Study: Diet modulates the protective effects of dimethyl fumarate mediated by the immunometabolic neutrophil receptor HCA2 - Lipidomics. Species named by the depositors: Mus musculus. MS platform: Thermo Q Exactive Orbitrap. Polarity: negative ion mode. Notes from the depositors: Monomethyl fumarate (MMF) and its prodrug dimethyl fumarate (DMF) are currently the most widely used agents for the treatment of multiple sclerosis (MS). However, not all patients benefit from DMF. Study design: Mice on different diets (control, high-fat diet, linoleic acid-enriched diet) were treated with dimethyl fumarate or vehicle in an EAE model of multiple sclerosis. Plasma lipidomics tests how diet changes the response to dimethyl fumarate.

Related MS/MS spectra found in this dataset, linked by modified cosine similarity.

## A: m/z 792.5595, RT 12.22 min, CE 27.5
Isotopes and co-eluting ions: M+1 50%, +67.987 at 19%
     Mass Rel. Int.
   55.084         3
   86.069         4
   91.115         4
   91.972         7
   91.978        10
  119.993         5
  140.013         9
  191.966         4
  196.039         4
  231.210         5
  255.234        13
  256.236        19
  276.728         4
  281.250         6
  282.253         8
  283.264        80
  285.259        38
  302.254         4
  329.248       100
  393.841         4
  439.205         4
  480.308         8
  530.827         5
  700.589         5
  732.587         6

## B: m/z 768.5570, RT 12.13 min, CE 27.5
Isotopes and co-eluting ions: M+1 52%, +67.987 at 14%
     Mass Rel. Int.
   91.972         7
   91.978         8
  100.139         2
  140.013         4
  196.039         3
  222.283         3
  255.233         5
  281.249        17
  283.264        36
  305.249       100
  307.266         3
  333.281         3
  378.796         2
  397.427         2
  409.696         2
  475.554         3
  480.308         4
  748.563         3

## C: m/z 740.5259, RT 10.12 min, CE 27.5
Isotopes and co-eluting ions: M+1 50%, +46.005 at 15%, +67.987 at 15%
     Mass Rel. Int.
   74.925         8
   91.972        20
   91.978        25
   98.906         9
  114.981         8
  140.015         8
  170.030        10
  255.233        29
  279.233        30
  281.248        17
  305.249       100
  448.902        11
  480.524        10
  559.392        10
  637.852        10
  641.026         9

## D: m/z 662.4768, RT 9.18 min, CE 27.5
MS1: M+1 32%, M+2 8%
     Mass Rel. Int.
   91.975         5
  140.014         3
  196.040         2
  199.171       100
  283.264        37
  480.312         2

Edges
B vs D: delta m/z 106.080, +C8H10
B vs C: delta m/z 28.031, +C2H4
A vs B: delta m/z 24.002, +C2

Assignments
D: phosphatidylethanolamine; PE 12:0_18:0; C35H70NO8P; [M-H]-.
B: PE 18:0_20:3, C43H80NO8P, [M-H]-; phosphatidylethanolamine by its class-specific fragments.
C: Ion C41H75NO8P-, likely [M-H]- of C41H76NO8P; structure open. Class: Glycerophospholipids.
A: Ion C45H79NO8P-, likely [M-H]- of C45H80NO8P; structure open. Class: Glycerophospholipids.
